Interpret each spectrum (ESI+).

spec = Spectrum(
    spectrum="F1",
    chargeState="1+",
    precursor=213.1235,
    peaks=[(195.113, 100.00, "C10H15N2O2+ loss of H2O"), (213.123, 72.02, "C10H17N2O3+ (precursor)"), (177.102, 63.23, "C10H13N2O+ loss of 2 H2O"), (185.104, 50.83), (170.080, 21.70), (121.076, 10.35, "C7H9N2+ loss of C3H8O3"), (133.076, 10.24, "C8H9N2+ loss of C2H8O3"), (196.117, 10.20), (159.092, 9.09, "C10H11N2+ loss of 3 H2O"), (165.102, 8.48, "C9H13N2O+ loss of CH4O2")]
)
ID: Likely formula C10H16N2O3 ([M+H]+, ion C10H17N2O3+). RT 32 s.
Chance of each structure for C10H16N2O3 [M+H]+: 0.16 OCCc1cnc(CCO)c(CCO)n1 (in silico) | 0.84 other

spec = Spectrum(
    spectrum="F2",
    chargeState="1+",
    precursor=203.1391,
    peaks=[(86.096, 100.00, "C5H12N+"), (132.102, 93.65, "C6H14NO2+ loss of C3H5NO"), (97.028, 58.50, "C5H5O2+"), (186.092, 52.05), (100.076, 44.34, "C5H10NO+"), (121.065, 35.08, "C8H9O+ loss of CH10N2O2"), (157.134, 33.08, "C8H17N2O+ loss of CH2O2"), (109.065, 27.22, "C7H9O+ loss of C2H10N2O2"), (87.044, 26.59, "C4H7O2+"), (169.086, 26.37)]
)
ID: Likely formula C9H18N2O3 ([M+H]+, ion C9H19N2O3+). RT 32 s.
Chance of each structure for C9H18N2O3 [M+H]+: 0.22 Ala-Ile, CCC(C)C(NC(=O)C(C)N)C(=O)O | 0.11 Ala-Leu, CC(C)CC(NC(=O)C(C)N)C(=O)O | 0.67 other

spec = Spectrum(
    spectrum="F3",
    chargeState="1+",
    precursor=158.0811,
    peaks=[(158.081, 100.00, "C7H12NO3+ (precursor)"), (112.076, 74.41, "C6H10NO+ loss of CH2O2"), (113.964, 31.01), (100.076, 29.57, "C5H10NO+ loss of C2H2O2"), (84.044, 18.23, "C4H6NO+ loss of C3H6O2"), (125.003, 15.94), (128.951, 15.32), (106.992, 14.88), (131.974, 9.41), (55.935, 9.23)]
)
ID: Likely formula C7H11NO3 ([M+H]+, ion C7H12NO3+). RT 33 s.

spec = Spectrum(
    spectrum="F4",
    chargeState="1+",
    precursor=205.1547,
    peaks=[(100.076, 100.00, "C5H10NO+"), (160.097, 8.86, "C7H14NO3+ loss of C2H7N"), (81.034, 8.84, "C5H5O+"), (101.079, 7.75), (162.055, 4.63), (106.065, 4.44, "C7H8N+ loss of C2H13NO3"), (163.940, 4.32)]
)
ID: Ion formula C9H21N2O3+; adduct and structure open. RT 35 s.

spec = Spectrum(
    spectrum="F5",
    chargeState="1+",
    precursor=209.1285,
    peaks=[(209.128, 100.00, "C11H17N2O2+ (precursor)"), (191.118, 37.74, "C11H15N2O+ loss of H2O"), (149.107, 16.96, "C9H13N2+ loss of C2H4O2"), (108.081, 16.03, "C7H10N+"), (101.060, 8.66, "C5H9O2+"), (110.060, 7.00, "C6H8NO+ loss of C5H9NO"), (87.044, 6.17, "C4H7O2+"), (55.055, 6.13, "C4H7+"), (192.121, 4.99), (192.102, 2.83, "C11H14NO2+ loss of NH3")]
)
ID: Ion formula probably C11H17N2O2+. RT 38 s.

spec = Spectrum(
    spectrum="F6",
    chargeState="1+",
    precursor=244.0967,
    peaks=[(244.097, 100.00, "C14H14NO3+ (precursor)"), (123.044, 11.52, "C7H7O2+"), (98.096, 9.44), (108.044, 7.80, "C6H6NO+"), (122.060, 6.18, "C7H8NO+"), (126.055, 5.87, "C6H8NO2+"), (100.112, 2.11), (182.081, 1.87), (102.091, 1.60), (200.092, 1.52)]
)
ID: Ion formula C14H14NO3+; adduct and structure open. RT 39 s.

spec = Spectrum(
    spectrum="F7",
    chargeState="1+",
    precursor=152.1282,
    peaks=[(59.050, 100.00, "C3H7O+ loss of C3H11NO2"), (130.017, 14.03), (128.019, 10.80), (129.020, 8.28), (117.091, 7.18, "C6H13O2+ loss of H2O + NH3"), (102.022, 5.43), (96.044, 4.73), (100.024, 4.47), (101.025, 4.14)]
)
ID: Likely formula C6H14O3 ([M+NH4]+, ion C6H18NO3+). RT 39 s.
Chance of each structure for C6H14O3 [M+NH4]+: 0.11 poly(propylene glycol) macromolecule, CC(O)COC(C)CO | 0.07 1,1'-oxydi-2-propanol, CC(O)COCC(C)O | 0.82 other

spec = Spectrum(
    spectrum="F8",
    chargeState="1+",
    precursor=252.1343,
    peaks=[(146.093, 100.00, "C5H12N3O2+"), (107.049, 49.54, "C7H7O+"), (252.134, 49.07, "C12H18N3O3+ (precursor)"), (87.044, 15.80, "C4H7O2+"), (101.060, 7.64, "C5H9O2+"), (152.071, 7.16, "C8H10NO2+"), (83.049, 6.63, "C5H7O+"), (55.055, 6.43, "C4H7+"), (147.096, 6.07), (128.083, 6.05, "C5H10N3O+")]
)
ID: Likely formula C12H17N3O3 ([M+H]+, ion C12H18N3O3+). RT 40 s.

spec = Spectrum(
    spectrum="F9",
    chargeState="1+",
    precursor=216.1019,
    peaks=[(121.065, 100.00, "C8H9O+ loss of C5H5NO"), (216.102, 30.37, "C13H14NO2+ (precursor)"), (96.044, 29.93, "C5H6NO+"), (122.068, 8.80), (198.113, 6.28), (80.948, 6.22), (125.024, 5.47), (114.037, 4.45), (176.972, 4.41), (138.092, 4.27)]
)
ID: Ion formula C13H14NO2+; adduct and structure open. RT 44 s.

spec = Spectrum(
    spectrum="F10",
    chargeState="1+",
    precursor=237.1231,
    peaks=[(148.112, 100.00, "C10H14N+ loss of C2H3NO3"), (175.123, 98.83, "C11H15N2+ loss of CH2O3"), (192.066, 85.25, "C10H10NO3+ loss of C2H7N"), (90.977, 19.87), (158.096, 18.04, "C11H12N+ loss of CH5NO3"), (176.126, 16.38), (121.065, 11.88, "C8H9O+"), (84.081, 11.60, "C5H10N+"), (94.065, 11.55, "C6H8N+"), (213.923, 10.78)]
)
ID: Ion formula C12H17N2O3+; adduct and structure open. RT 45 s.
Chance of each structure for C12H18N2O4 [M+H-H2O]+: 0.15 pyrraline, NC(CCCCn1c(C=O)ccc1CO)C(=O)O | 0.85 other

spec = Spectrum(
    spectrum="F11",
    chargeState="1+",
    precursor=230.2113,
    peaks=[(230.211, 100.00, "C13H28NO2+ (precursor)"), (130.123, 43.65, "C7H16NO+"), (90.091, 25.83, "C4H12NO+"), (86.096, 16.81, "C5H12N+"), (72.081, 14.17, "C4H10N+"), (131.126, 2.73), (215.094, 2.73), (85.065, 2.07, "C5H9O+"), (84.081, 1.84, "C5H10N+")]
)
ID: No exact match. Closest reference: 4-Hydroxy-1-(2-hydroxyethyl)-2,2,6,6-tetramethylpiperidine, CC1(C)CC(O)CC(C)(C)N1CCO ([M+H]+ 202.1802), shifted by +28.0313 (+C2H4). So [M+H]+ of C13H27NO2. The formula is firmer than the structure. RT 50 s.

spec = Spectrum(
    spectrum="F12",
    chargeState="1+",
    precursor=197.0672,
    peaks=[(197.067, 100.00, "C7H9N4O3+ (precursor)"), (140.046, 36.25, "C5H6N3O2+ loss of C2H3NO"), (132.045, 12.63), (179.082, 7.42), (158.056, 7.32, "C5H8N3O3+ loss of C2HN"), (174.985, 7.01), (125.003, 5.46), (158.003, 4.86), (106.992, 4.00), (155.974, 3.52)]
)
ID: Likely formula C7H8N4O3 ([M+H]+, ion C7H9N4O3+). RT 51 s.
Chance of each structure for C7H8N4O3 [M+H]+: 0.34 1,7-dimethyluric acid, Cn1c(=O)[nH]c2[nH]c(=O)n(C)c2c1=O | 0.04 1,9-dimethyluric acid, Cn1c(=O)[nH]c2c([nH]c(=O)n2C)c1=O | 0.04 1,3-dimethyluric acid, Cn1c(=O)c2[nH]c(=O)[nH]c2n(C)c1=O | 0.58 other

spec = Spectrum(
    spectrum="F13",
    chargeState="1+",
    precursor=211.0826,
    peaks=[(211.083, 100.00, "C8H11N4O3+ (precursor)"), (154.061, 31.81, "C6H8N3O2+ loss of C2H3NO"), (126.066, 16.04, "C5H8N3O+ loss of C3H3NO2"), (96.044, 12.24, "C5H6NO+"), (149.060, 5.89), (105.034, 4.73), (80.948, 4.10), (88.076, 3.88), (196.059, 3.67, "C7H8N4O3+•"), (89.060, 3.50, "C4H9O2+")]
)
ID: Likely formula C8H10N4O3 ([M+H]+, ion C8H11N4O3+). RT 80 s.
Chance of each structure for C8H10N4O3 [M+H]+: 0.40 1,3,7-trimethyluric acid, Cn1c(=O)c2c(nc(O)n2C)n(C)c1=O | 0.12 1,7,9-trimethyl-3H-purine-2,6,8-trione, Cn1c(=O)[nH]c2c(c1=O)n(C)c(=O)n2C | 0.10 1,3,9-trimethyluric acid, Cn1c(=O)c2[nH]c(=O)n(C)c2n(C)c1=O | 0.38 other

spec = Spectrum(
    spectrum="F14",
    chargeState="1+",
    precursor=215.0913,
    peaks=[(155.070, 100.00, "C8H11O3+ loss of C2H4O2"), (109.065, 14.79, "C7H9O+"), (80.948, 11.90), (137.060, 11.04, "C8H9O2+ loss of C2H6O3"), (156.102, 9.74), (156.074, 8.54), (151.076, 8.23, "C9H11O2+ loss of CH2O2 + H2O"), (197.081, 7.60, "C10H13O4+ loss of H2O"), (123.081, 6.85, "C8H11O+ loss of C2H4O4"), (169.086, 5.96, "C9H13O3+ loss of CH2O2")]
)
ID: Likely formula C10H14O5 ([M+H]+, ion C10H15O5+). RT 81 s.

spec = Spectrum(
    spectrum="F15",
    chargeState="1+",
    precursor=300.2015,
    peaks=[(89.060, 100.00, "C4H9O2+"), (133.086, 52.78, "C6H13O3+"), (283.175, 31.96, "C12H27O7+ loss of NH3"), (177.112, 13.17), (100.076, 7.54), (197.129, 6.90), (284.178, 4.89), (81.034, 4.16, "C5H5O+")]
)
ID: Ion formula C12H30NO7+; adduct and structure open. Class: Organooxygen compounds. RT 111 s.

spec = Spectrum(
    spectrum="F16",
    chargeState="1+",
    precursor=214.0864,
    peaks=[(168.081, 100.00, "C12H10N+ loss of CH2O2"), (154.065, 42.31, "C11H8N+ loss of C2H4O2"), (214.087, 21.06, "C13H12NO2+ (precursor)"), (88.076, 17.57), (196.076, 11.18, "C13H10NO+ loss of H2O"), (172.076, 9.72, "C11H10NO+ loss of C2H2O"), (146.093, 9.02), (123.080, 7.47), (70.065, 6.68), (100.112, 6.56)]
)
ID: Ion formula C13H12NO2+; adduct and structure open. RT 124 s.

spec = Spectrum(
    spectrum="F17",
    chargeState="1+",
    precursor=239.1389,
    peaks=[(221.128, 100.00, "C12H17N2O2+ loss of H2O"), (175.123, 40.97, "C11H15N2+ loss of CH2O2 + H2O"), (239.139, 38.28, "C12H19N2O3+ (precursor)"), (134.097, 34.91, "C9H12N+"), (225.087, 32.79), (89.060, 26.83), (222.132, 16.87), (133.086, 16.10), (197.092, 15.97, "C9H13N2O3+ loss of C3H6"), (197.129, 15.75, "C10H17N2O2+ loss of C2H2O")]
)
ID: Ion formula C12H19N2O3+; adduct and structure open. RT 137 s.

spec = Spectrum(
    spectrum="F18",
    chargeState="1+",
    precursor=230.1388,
    peaks=[(123.081, 100.00, "C8H11O+"), (169.122, 62.65, "C10H17O2+ loss of CH3NO2"), (158.096, 45.24, "C11H12N+ loss of H8O4"), (95.085, 34.55, "C7H11+"), (230.139, 15.84, "C11H20NO4+ (precursor)"), (188.070, 13.61), (105.070, 12.08, "C8H9+"), (214.086, 11.76), (59.050, 9.03, "C3H7O+"), (56.050, 8.87, "C3H6N+")]
)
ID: Ion formula C11H20NO4+; adduct and structure open. RT 143 s.

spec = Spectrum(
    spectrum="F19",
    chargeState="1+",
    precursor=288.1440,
    peaks=[(137.060, 100.00, "C8H9O2+"), (179.070, 40.94, "C10H11O3+"), (90.977, 29.69), (138.063, 11.38), (220.934, 7.31), (248.023, 6.48), (253.107, 6.25, "C13H17O5+ loss of H2O + NH3"), (266.034, 5.51), (75.044, 5.46, "C3H7O2+"), (180.074, 5.01)]
)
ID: Likely formula C13H18O6 ([M+NH4]+, ion C13H22NO6+). RT 148 s.

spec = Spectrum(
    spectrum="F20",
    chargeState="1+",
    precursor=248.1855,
    peaks=[(135.117, 100.00, "C10H15+"), (195.138, 18.75, "C12H19O2+ loss of 2 H2O + NH3"), (177.128, 12.08, "C12H17O+ loss of H9NO3"), (136.120, 10.94), (129.055, 8.15, "C6H9O3+"), (133.101, 7.98, "C10H13+"), (213.149, 7.02, "C12H21O3+ loss of H2O + NH3"), (149.133, 6.25, "C11H17+ loss of CH9NO4"), (124.087, 5.38)]
)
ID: Likely formula C12H22O4 ([M+NH4]+, ion C12H26NO4+). RT 156 s.

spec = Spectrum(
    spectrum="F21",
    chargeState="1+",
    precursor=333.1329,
    peaks=[(149.060, 100.00, "C9H9O2+"), (297.112, 67.19, "C18H17O4+ loss of 2 H2O"), (279.101, 44.34, "C18H15O3+ loss of 3 H2O"), (123.044, 38.48, "C7H7O2+"), (187.075, 29.27, "C12H11O2+"), (145.065, 19.42, "C10H9O+"), (205.086, 18.36, "C12H13O3+"), (298.115, 13.40), (161.060, 10.33, "C10H9O2+"), (179.070, 9.05, "C10H11O3+")]
)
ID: Ion formula C18H21O6+; adduct and structure open. RT 157 s.

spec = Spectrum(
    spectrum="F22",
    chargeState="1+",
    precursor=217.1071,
    peaks=[(155.070, 100.00, "C8H11O3+ loss of C2H6O2"), (173.081, 97.95, "C8H13O4+ loss of C2H4O"), (111.044, 79.69, "C6H7O2+"), (217.107, 64.65, "C10H17O5+ (precursor)"), (80.948, 29.32), (83.049, 23.05, "C5H7O+"), (101.060, 17.11, "C5H9O2+"), (129.055, 15.92, "C6H9O3+ loss of C4H8O2"), (176.972, 11.31), (199.097, 11.30, "C10H15O4+ loss of H2O")]
)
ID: Ion formula C10H17O5+; adduct and structure open. RT 161 s.

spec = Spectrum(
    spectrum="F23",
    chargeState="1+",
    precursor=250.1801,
    peaks=[(250.180, 100.00, "C15H24NO2+ (precursor)"), (150.128, 58.79, "C10H16N+"), (59.050, 49.88, "C3H7O+"), (101.060, 21.66, "C5H9O2+"), (55.055, 15.64, "C4H7+"), (117.091, 14.23, "C6H13O2+"), (193.083, 8.73), (151.131, 8.18), (186.092, 6.09), (204.102, 5.79)]
)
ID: Ion formula C15H24NO2+; adduct and structure open. RT 162 s.

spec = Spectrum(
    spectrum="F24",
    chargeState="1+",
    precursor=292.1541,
    peaks=[(123.044, 100.00, "C7H7O2+"), (292.154, 91.26, "C16H22NO4+ (precursor)"), (102.091, 89.94, "C5H12NO+"), (84.081, 32.25, "C5H10N+"), (191.070, 25.66, "C11H11O3+"), (274.143, 10.88, "C16H20NO3+ loss of H2O"), (149.060, 10.32, "C9H9O2+"), (124.048, 8.64)]
)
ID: Ion formula C16H22NO4+; adduct and structure open. RT 165 s.

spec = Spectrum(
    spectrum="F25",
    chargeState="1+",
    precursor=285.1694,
    peaks=[(115.075, 100.00, "C6H11O2+"), (159.117, 86.38, "C12H15+"), (203.143, 83.94, "C14H19O+ loss of CH6O4"), (119.086, 53.81, "C9H11+"), (73.065, 22.27, "C4H9O+"), (204.147, 17.74), (221.154, 16.88, "C14H21O2+ loss of CH2O2 + H2O"), (231.138, 16.16, "C15H19O2+ loss of 3 H2O"), (69.070, 14.44, "C5H9+"), (161.132, 13.87, "C12H17+")]
)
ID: Ion formula C15H25O5+; adduct and structure open. RT 169 s.

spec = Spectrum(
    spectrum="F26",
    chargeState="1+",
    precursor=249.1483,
    peaks=[(231.138, 100.00, "C15H19O2+ loss of H2O"), (189.128, 74.90, "C13H17O+ loss of C2H4O2"), (59.050, 66.41, "C3H7O+"), (163.111, 59.52, "C11H15O+ loss of C4H6O2"), (203.143, 43.26, "C14H19O+ loss of CH2O2"), (105.070, 35.84, "C8H9+"), (145.101, 32.74, "C11H13+"), (107.086, 27.37, "C8H11+"), (249.149, 26.54, "C15H21O3+ (precursor)"), (119.086, 25.22, "C9H11+")]
)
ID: Ion formula C15H21O3+; adduct and structure open. RT 169 s.

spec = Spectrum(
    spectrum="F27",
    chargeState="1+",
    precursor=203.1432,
    peaks=[(159.117, 100.00, "C12H15+ loss of C2H4O"), (119.086, 82.13, "C9H11+ loss of C5H8O"), (203.143, 15.32, "C14H19O+ (precursor)"), (160.120, 14.00), (120.089, 10.57), (109.065, 7.73, "C7H9O+ loss of C7H10"), (169.086, 4.88)]
)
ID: Ion formula C14H19O+; adduct and structure open. RT 169 s.

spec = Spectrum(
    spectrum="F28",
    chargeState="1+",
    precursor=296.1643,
    peaks=[(219.117, 100.00, "C17H15+ loss of C2H7NO2"), (250.159, 77.15, "C18H20N+ loss of CH2O2"), (191.086, 53.37, "C15H11+"), (178.078, 32.28, "C14H10+•"), (91.054, 27.39, "C7H7+"), (193.102, 20.79, "C15H13+"), (251.162, 18.44), (296.164, 18.07, "C19H22NO2+ (precursor)"), (220.120, 15.20), (91.888, 9.77)]
)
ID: Likely formula C19H21NO2 ([M+H]+, ion C19H22NO2+). RT 172 s.
Chance of each structure for C19H21NO2 [M+H]+: 0.08 CNCCCC1(C(=O)O)c2ccccc2Cc2ccccc21 (in silico) | 0.06 CNCCCC12OC(c3ccccc31)C(O)c1ccccc12 | 0.86 other

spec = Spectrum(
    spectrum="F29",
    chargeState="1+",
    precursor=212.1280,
    peaks=[(194.118, 100.00, "C11H16NO2+ loss of H2O"), (195.138, 22.45), (88.076, 19.64, "C4H10NO+"), (93.070, 18.42, "C7H9+"), (166.123, 18.29, "C10H16NO+ loss of CH2O2"), (107.086, 17.02, "C8H11+"), (55.055, 16.47, "C4H7+"), (138.128, 16.15, "C9H16N+ loss of C2H2O3"), (124.112, 14.11, "C8H14N+ loss of C3H4O3"), (67.055, 13.32, "C5H7+")]
)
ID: Ion formula C11H18NO3+; adduct and structure open. RT 173 s.

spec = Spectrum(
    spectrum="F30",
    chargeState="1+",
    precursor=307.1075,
    peaks=[(307.107, 100.00, "C18H15N2O3+ (precursor)"), (261.102, 44.14, "C17H13N2O+ loss of CH2O2"), (164.070, 26.22, "C9H10NO2+"), (126.091, 19.15), (291.170, 11.92), (262.105, 8.92), (138.092, 6.63), (166.086, 6.55), (182.081, 6.23), (123.044, 5.86, "C7H7O2+")]
)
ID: Ion formula probably C18H15N2O3+. RT 174 s.

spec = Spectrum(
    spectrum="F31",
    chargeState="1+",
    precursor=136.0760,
    peaks=[(136.076, 100.00, "C8H10NO+ (precursor)"), (91.054, 58.25, "C7H7+ loss of CH3NO"), (81.070, 36.45, "C6H9+ loss of C2HNO"), (128.951, 25.61), (95.085, 21.77), (67.054, 15.83, "C5H7+ loss of C3H3NO"), (109.101, 14.33), (93.070, 12.31, "C7H9+ loss of HNCO"), (55.935, 8.33), (95.049, 7.56, "C6H7O+ loss of C2H3N")]
)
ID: Ion formula C8H10NO+; adduct and structure open. RT 175 s.

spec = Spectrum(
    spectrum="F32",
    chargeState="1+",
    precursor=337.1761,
    peaks=[(166.086, 100.00, "C9H12NO2+"), (182.081, 66.75, "C9H12NO3+"), (148.076, 47.83, "C9H10NO+"), (164.070, 46.78, "C9H10NO2+"), (194.081, 33.91, "C10H12NO3+"), (136.076, 29.83, "C8H10NO+"), (273.159, 27.51, "C16H21N2O2+ loss of CH2O2 + H2O"), (126.092, 26.64, "C7H12NO+"), (291.170, 22.01, "C16H23N2O3+ loss of CH2O2"), (154.086, 17.94, "C8H12NO2+")]
)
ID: Likely formula C17H24N2O5 ([M+H]+, ion C17H25N2O5+). RT 178 s.

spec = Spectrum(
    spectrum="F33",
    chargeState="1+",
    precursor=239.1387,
    peaks=[(126.091, 100.00, "C7H12NO+"), (83.086, 58.98, "C6H11+"), (55.055, 35.21, "C4H7+"), (127.095, 12.08), (89.060, 6.29), (123.081, 5.77, "C8H11O+")]
)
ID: Ion formula C12H19N2O3+; adduct and structure open. RT 180 s.

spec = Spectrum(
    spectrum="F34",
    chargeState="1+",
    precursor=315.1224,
    peaks=[(133.065, 100.00, "C9H9O+"), (177.055, 74.51, "C10H9O3+"), (195.066, 12.76, "C10H11O4+"), (107.049, 12.12, "C7H7O+"), (126.091, 10.86), (315.122, 9.69, "C18H19O5+ (precursor)"), (178.058, 9.30), (297.112, 9.23, "C18H17O4+ loss of H2O"), (121.065, 8.98, "C8H9O+"), (134.068, 7.43)]
)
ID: Likely formula C18H18O5 ([M+H]+, ion C18H19O5+). RT 190 s.
Chance of each structure for C18H18O5 [M+H]+: 0.15 5-Hydroxyenterolactone, O=C1OCC(Cc2cccc(O)c2)C1Cc1cc(O)cc(O)c1 | 0.09 4'-Hydroxyenterolactone, O=C1OCC(Cc2ccc(O)c(O)c2)C1Cc1cccc(O)c1 | 0.07 6-Hydroxyenterolactone, O=C1OCC(Cc2cccc(O)c2)C1Cc1cc(O)ccc1O | 0.05 4-Hydroxyenterolactone, O=C1OCC(Cc2cccc(O)c2)C1Cc1ccc(O)c(O)c1 | 0.04 7-Hydroxyenterolactone, O=C1OCC(Cc2cccc(O)c2)C1C(O)c1cccc(O)c1 | 0.60 other

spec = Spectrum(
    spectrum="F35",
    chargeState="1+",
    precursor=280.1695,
    peaks=[(250.159, 100.00, "C18H20N+ loss of CH2O"), (219.117, 27.32, "C17H15+ loss of C2H7NO"), (165.073, 20.59), (251.162, 17.11), (191.086, 12.67, "C15H11+ loss of C4H11NO"), (193.102, 7.98, "C15H13+ loss of C4H9NO"), (88.076, 7.97, "C4H10NO+"), (220.120, 7.51), (128.107, 6.32, "C7H14NO+"), (90.977, 5.66)]
)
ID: Likely formula C19H21NO ([M+H]+, ion C19H22NO+). RT 190 s.

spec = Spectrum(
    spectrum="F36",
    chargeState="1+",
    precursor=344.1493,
    peaks=[(206.081, 100.00, "C11H12NO3+"), (133.065, 78.66, "C9H9O+"), (194.082, 29.47, "C10H12NO3+"), (326.139, 15.77, "C19H20NO4+ loss of H2O"), (207.085, 14.26), (344.149, 8.73, "C19H22NO5+ (precursor)"), (89.060, 8.03), (134.068, 6.65), (137.096, 5.60, "C9H13O+"), (195.085, 5.37)]
)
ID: Likely formula C19H21NO5 ([M+H]+, ion C19H22NO5+). RT 192 s.

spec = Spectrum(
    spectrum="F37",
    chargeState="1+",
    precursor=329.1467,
    peaks=[(191.034, 100.00, "C10H7O4+"), (133.065, 34.62, "C9H9O+"), (329.147, 21.67, "C16H22N2NaO4+ (precursor)"), (192.037, 14.17), (125.096, 8.47, "C8H13O+"), (109.101, 7.65, "C8H13+"), (93.070, 6.23, "C7H9+"), (95.086, 6.18, "C7H11+"), (81.070, 5.55, "C6H9+"), (131.086, 5.32, "C10H11+")]
)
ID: Ion formula C16H22N2NaO4+; adduct and structure open. Another ion of the same compound would help confirm this. RT 193 s.

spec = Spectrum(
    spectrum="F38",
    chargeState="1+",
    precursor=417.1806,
    peaks=[(107.049, 100.00, "C7H7O+"), (294.112, 87.16, "C18H16NO3+"), (188.071, 71.44, "C11H10NO2+"), (130.065, 49.02, "C9H8N+"), (295.116, 18.66), (400.154, 11.80, "C25H22NO4+ loss of NH3"), (311.139, 10.76, "C18H19N2O3+"), (189.074, 8.44), (234.091, 8.19, "C16H12NO+"), (108.052, 7.67)]
)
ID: Likely formula C25H24N2O4 ([M+H]+, ion C25H25N2O4+). RT 193 s.

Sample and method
Organism: Homo sapiens
MS platform: Q Exactive
Study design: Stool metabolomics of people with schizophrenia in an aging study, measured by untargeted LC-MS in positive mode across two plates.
Clinical group: schizophrenia
Material: stool
Method: positive mode, Q Exactive
Project: Schizophrenia and aging study
Tags: Metabolomics, Stool, LC/MS
Accession: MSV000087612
